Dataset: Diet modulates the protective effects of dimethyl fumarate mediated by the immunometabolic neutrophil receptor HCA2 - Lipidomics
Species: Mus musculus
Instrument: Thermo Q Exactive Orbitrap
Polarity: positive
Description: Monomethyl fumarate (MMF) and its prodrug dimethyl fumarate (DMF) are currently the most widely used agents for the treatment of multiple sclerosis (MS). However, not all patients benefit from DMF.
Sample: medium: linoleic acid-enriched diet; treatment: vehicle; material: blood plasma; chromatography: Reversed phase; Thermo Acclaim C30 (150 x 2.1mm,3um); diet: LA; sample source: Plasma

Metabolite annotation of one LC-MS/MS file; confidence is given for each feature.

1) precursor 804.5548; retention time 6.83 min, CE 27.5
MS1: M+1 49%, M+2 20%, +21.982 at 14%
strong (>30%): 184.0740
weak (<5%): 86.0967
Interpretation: Lipid PC 38:7 (C46H78NO8P, [M+H]+); chains and positions are not fixed. (p = 1.00).
Assigned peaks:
184.0740 C5H15NO4P+

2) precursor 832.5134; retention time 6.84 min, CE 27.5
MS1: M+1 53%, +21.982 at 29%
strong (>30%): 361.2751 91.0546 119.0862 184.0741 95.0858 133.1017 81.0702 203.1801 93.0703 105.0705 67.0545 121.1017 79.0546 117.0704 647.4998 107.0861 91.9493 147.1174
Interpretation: phosphatidylserine; PS 40:8; C46H74NO10P; [M+H]+. Only the total of carbons and double bonds is known.
Assigned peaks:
361.2751 C23H37O3+
203.1801 C15H23+
147.1174 C11H15+
133.1017 C10H13+
121.1017 C9H13+
119.0862 C9H11+
117.0704 C9H9+
107.0861 C8H11+
105.0705 C8H9+
95.0858 C7H11+
93.0703 C7H9+
91.0546 C7H7+
81.0702 C6H9+
79.0546 C6H7+
67.0545 C5H7+

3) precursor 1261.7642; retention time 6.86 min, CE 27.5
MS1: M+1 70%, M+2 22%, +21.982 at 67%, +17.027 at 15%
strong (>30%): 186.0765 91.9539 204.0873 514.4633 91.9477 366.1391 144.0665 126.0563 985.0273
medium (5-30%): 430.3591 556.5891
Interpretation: Unassigned.

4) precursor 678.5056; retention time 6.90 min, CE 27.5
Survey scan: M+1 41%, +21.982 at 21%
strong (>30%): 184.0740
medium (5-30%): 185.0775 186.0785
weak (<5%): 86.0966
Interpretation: Fragments are those of a phosphatidylcholine. Mass fits PC 28:0, C36H72NO8P, as [M+H]+. Sum composition; the individual chains are not resolved.
Assigned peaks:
184.0740 C5H15NO4P+
86.0966 C5H12N+

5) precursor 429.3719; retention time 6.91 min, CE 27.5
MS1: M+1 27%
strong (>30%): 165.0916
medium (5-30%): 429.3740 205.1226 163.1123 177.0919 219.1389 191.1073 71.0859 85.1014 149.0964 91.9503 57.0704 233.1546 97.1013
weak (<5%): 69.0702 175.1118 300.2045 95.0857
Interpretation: The ion is C29H49O2+. Class: Prenol lipids. (p = 0.98).
Assigned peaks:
429.3740 C29H49O2+ precursor
233.1546 C15H21O2+
219.1389 C14H19O2+
205.1226 C13H17O2+
191.1073 C12H15O2+
177.0919 C11H13O2+
175.1118 C12H15O+
165.0916 C10H13O2+
163.1123 C11H15O+
149.0964 C10H13O+
97.1013 C7H13+
85.1014 C6H13+
71.0859 C5H11+
69.0702 C5H9+
57.0704 C4H9+
Structure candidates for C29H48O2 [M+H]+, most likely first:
Cc1c(C)c2c(c(C)c1O)CCC(C)(C=CCC(C)CCCC(C)CCCC(C)C)O2: 0.26
not listed: 0.74

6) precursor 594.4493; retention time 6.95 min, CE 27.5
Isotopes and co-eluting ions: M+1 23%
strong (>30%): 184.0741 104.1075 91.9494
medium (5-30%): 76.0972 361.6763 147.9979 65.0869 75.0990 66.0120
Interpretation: [M+H]+ of LPC 23:0, C31H64NO7P (rule-based lipid annotation).
Assigned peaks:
184.0741 C5H15NO4P+
104.1075 C5H14NO+

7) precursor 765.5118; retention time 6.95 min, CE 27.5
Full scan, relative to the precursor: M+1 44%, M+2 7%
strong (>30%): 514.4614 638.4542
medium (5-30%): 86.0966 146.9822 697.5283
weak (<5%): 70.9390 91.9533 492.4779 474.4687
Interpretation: No annotation.

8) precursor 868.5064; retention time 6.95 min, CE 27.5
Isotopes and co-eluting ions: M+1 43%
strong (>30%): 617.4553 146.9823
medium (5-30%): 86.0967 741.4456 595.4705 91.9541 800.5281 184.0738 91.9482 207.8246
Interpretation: Not annotated.
